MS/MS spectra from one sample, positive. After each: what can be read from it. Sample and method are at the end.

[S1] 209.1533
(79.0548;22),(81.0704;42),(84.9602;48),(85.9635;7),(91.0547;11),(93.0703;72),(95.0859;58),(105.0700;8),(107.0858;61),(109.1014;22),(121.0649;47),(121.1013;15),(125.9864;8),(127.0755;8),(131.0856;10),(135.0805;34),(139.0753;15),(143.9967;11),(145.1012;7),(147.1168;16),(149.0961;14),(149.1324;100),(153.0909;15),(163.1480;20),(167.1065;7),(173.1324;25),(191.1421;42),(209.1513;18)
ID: Composition C13H21O2+; not identified further. Confidence 1.00. RT = 4.9 min.
Peak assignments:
79.0548 C6H7+
81.0704 C6H9+
91.0547 C7H7+
93.0703 C7H9+
95.0859 C7H11+
105.0700 C8H9+
107.0858 C8H11+
109.1014 C8H13+
121.0649 C8H9O+
121.1013 C9H13+
127.0755 C7H11O2+
131.0856 C10H11+
135.0805 C9H11O+
139.0753 C8H11O2+
145.1012 C11H13+
147.1168 C11H15+
149.0961 C10H13O+
149.1324 C11H17+
153.0909 C9H13O2+
163.1480 C12H19+
167.1065 C10H15O2+
173.1324 C13H17+
191.1421 C13H19O+
209.1513 precursor

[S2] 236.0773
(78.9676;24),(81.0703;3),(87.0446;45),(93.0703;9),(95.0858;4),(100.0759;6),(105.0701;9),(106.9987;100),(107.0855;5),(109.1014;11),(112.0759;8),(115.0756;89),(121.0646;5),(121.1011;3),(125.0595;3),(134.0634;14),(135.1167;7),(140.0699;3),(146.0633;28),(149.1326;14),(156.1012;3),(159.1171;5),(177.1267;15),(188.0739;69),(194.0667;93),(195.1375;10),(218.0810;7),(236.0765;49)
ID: Likely formula C9H17NO2S2 ([M+H]+, ion C9H18NO2S2+). Confidence 0.91. RT = 4.9 min.
Peak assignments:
78.9676 CH3S2+
87.0446 C4H7O2+
93.0703 C7H9+
100.0759 C5H10NO+
105.0701 C8H9+
106.9987 C3H7S2+
107.0855 C8H11+
109.1014 C8H13+
112.0759 C6H10NO+
115.0756 C6H11O2+
121.0646 C8H9O+
134.0634 C5H12NOS+
146.0633 C6H12NOS+
188.0739 C8H14NO2S+
194.0667 C7H16NOS2+
236.0765 precursor

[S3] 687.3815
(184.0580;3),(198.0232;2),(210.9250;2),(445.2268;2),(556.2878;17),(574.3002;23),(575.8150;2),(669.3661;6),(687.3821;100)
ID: Not annotated. RT = 4.9 min

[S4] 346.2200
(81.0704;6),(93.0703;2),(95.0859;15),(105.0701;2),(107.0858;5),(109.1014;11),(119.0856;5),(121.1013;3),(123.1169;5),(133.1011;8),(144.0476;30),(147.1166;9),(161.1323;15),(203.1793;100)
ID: Best formula C21H31NOS as [M+H]+; not identified further. RT = 4.9 min.
Peak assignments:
81.0704 C6H9+
95.0859 C7H11+
107.0858 C8H11+
109.1014 C8H13+
119.0856 C9H11+
123.1169 C9H15+
133.1011 C10H13+
144.0476 C6H10NOS+
147.1166 C11H15+
161.1323 C12H17+
203.1793 C15H23+

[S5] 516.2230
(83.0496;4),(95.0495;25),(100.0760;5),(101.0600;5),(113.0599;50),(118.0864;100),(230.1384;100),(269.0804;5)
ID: Composition C27H34NO9+; not identified further. Confidence 0.97. RT = 5.0 min.
Peak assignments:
95.0495 C6H7O+
100.0760 C5H10NO+
101.0600 C5H9O2+
113.0599 C6H9O2+
118.0864 C5H12NO2+
230.1384 C11H20NO4+
269.0804 C16H13O4+

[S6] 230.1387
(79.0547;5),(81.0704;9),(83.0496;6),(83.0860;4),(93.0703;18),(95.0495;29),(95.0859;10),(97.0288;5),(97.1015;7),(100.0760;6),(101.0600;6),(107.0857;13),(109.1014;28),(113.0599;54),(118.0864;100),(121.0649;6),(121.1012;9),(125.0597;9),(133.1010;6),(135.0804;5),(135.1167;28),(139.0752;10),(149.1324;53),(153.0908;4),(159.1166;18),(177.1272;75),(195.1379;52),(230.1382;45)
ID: Composition C11H20NO4+; not identified further. Confidence 0.96. RT = 5.0 min.
Peak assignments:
79.0547 C6H7+
81.0704 C6H9+
83.0496 C5H7O+
83.0860 C6H11+
93.0703 C7H9+
95.0495 C6H7O+
95.0859 C7H11+
97.0288 C5H5O2+
97.1015 C7H13+
100.0760 C5H10NO+
101.0600 C5H9O2+
107.0857 C8H11+
109.1014 C8H13+
113.0599 C6H9O2+
118.0864 C5H12NO2+
121.0649 C8H9O+
121.1012 C9H13+
125.0597 C7H9O2+
133.1010 C10H13+
135.0804 C9H11O+
135.1167 C10H15+
139.0752 C8H11O2+
230.1382 precursor

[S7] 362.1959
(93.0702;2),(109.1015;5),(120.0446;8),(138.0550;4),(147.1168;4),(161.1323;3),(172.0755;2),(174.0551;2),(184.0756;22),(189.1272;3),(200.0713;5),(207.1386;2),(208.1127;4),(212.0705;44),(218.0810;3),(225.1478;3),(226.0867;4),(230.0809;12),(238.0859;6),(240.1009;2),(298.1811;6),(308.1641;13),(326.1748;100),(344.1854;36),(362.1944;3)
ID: Best formula C20H27NO5 as [M+H]+; not identified further. RT = 5.0 min.
Peak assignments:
109.1015 C8H13+
120.0446 C7H6NO+
138.0550 C7H8NO2+
147.1168 C11H15+
184.0756 C12H10NO+
200.0713 C12H10NO2+
230.0809 C13H12NO3+
298.1811 C19H24NO2+
308.1641 C20H22NO2+
326.1748 C20H24NO3+
344.1854 C20H26NO4+
362.1944 precursor

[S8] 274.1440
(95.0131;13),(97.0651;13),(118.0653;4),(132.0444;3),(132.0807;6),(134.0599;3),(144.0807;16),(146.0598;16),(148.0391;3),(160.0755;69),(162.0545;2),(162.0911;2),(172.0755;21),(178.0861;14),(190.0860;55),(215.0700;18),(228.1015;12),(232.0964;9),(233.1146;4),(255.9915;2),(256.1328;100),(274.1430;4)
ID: Likely formula C16H19NO3 ([M+H]+, ion C16H20NO3+). Confidence 0.73. RT = 5.0 min.
Peak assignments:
95.0131 C5H3O2+
97.0651 C6H9O+
132.0807 C9H10N+
144.0807 C10H10N+
146.0598 C9H8NO+
160.0755 C10H10NO+
172.0755 C11H10NO+
178.0861 C10H12NO2+
190.0860 C11H12NO2+
215.0700 C13H11O3+
228.1015 C14H14NO2+
232.0964 C13H14NO3+
256.1328 C16H18NO2+
274.1430 precursor

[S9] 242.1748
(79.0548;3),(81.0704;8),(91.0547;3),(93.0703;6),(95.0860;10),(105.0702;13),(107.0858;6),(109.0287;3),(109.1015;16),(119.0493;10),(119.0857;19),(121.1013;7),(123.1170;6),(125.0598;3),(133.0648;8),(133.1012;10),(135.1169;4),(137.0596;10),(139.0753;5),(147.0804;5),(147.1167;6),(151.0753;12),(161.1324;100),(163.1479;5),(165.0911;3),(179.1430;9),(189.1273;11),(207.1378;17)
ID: Level 3: related to the [M+NH4]+ ion of 2-(7-hydroxy-6-methyloctyl)-2H-furan-5-one, CC(O)C(C)CCCCCC1C=CC(=O)O1, with -H2 (-2.0157 Da). So [M+NH4]+ of C13H20O3. The formula is firmer than the structure. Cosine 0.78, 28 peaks. RT = 5.0 min.
Peak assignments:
79.0548 C6H7+
81.0704 C6H9+
91.0547 C7H7+
93.0703 C7H9+
95.0860 C7H11+
105.0702 C8H9+
107.0858 C8H11+
109.0287 C6H5O2+
109.1015 C8H13+
119.0493 C8H7O+
119.0857 C9H11+
121.1013 C9H13+
123.1170 C9H15+
125.0598 C7H9O2+
133.0648 C9H9O+
133.1012 C10H13+
135.1169 C10H15+
139.0753 C8H11O2+
147.0804 C10H11O+
147.1167 C11H15+
161.1324 C12H17+
163.1479 C12H19+
165.0911 C10H13O2+
189.1273 C13H17O+
207.1378 C13H19O2+

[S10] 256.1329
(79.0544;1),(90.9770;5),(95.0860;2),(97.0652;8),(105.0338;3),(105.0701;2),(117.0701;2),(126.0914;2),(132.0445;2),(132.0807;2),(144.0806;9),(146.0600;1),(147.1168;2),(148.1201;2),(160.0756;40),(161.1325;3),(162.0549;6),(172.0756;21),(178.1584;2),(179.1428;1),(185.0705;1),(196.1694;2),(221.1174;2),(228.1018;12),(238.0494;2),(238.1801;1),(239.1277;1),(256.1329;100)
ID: Tentative composition C16H18NO2+. Confidence 0.85. RT = 5.1 min.
Peak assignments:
95.0860 C7H11+
97.0652 C6H9O+
105.0338 C7H5O+
117.0701 C9H9+
126.0914 C7H12NO+
132.0807 C9H10N+
144.0806 C10H10N+
147.1168 C11H15+
160.0756 C10H10NO+
162.0549 C9H8NO2+
172.0756 C11H10NO+
228.1018 C14H14NO2+
256.1329 precursor

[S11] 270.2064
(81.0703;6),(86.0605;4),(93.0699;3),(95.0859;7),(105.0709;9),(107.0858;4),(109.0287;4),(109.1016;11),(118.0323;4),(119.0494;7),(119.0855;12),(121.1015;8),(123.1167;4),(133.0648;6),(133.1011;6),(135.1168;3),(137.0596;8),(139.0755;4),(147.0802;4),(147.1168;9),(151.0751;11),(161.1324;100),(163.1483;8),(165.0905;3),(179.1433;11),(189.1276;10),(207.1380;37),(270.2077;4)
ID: Composition C15H28NO3+; not identified further. Confidence 0.96. RT = 5.1 min.
Peak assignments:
81.0703 C6H9+
95.0859 C7H11+
109.1016 C8H13+
119.0494 C8H7O+
119.0855 C9H11+
121.1015 C9H13+
123.1167 C9H15+
133.0648 C9H9O+
133.1011 C10H13+
137.0596 C8H9O2+
139.0755 C8H11O2+
147.1168 C11H15+
161.1324 C12H17+
163.1483 C12H19+
179.1433 C12H19O+
189.1276 C13H17O+
207.1380 C13H19O2+
270.2077 precursor

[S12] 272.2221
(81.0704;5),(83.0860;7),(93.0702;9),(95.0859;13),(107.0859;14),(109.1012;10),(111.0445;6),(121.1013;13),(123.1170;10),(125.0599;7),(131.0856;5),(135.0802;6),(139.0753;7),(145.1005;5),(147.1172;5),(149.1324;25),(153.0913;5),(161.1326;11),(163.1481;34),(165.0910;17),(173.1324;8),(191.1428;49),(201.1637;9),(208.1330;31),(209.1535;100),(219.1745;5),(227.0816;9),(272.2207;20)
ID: Likely formula C15H26O3 ([M+NH4]+, ion C15H30NO3+). Confidence 0.94. RT = 5.2 min.
Peak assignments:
81.0704 C6H9+
83.0860 C6H11+
93.0702 C7H9+
95.0859 C7H11+
107.0859 C8H11+
109.1012 C8H13+
111.0445 C6H7O2+
121.1013 C9H13+
123.1170 C9H15+
125.0599 C7H9O2+
131.0856 C10H11+
135.0802 C9H11O+
139.0753 C8H11O2+
145.1005 C11H13+
147.1172 C11H15+
149.1324 C11H17+
161.1326 C12H17+
163.1481 C12H19+
173.1324 C13H17+
191.1428 C13H19O+
201.1637 C15H21+
209.1535 C13H21O2+
219.1745 C15H23O+
272.2207 precursor

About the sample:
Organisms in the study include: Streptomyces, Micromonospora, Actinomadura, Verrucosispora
MS platform: Q Exactive
Sample metadata: material: bacterial culture crude extract; medium: medium A1; extract: ethyl acetate; method: Q Exactive, C18, positive mode; strain: PTE-040; time: 7 days
Study: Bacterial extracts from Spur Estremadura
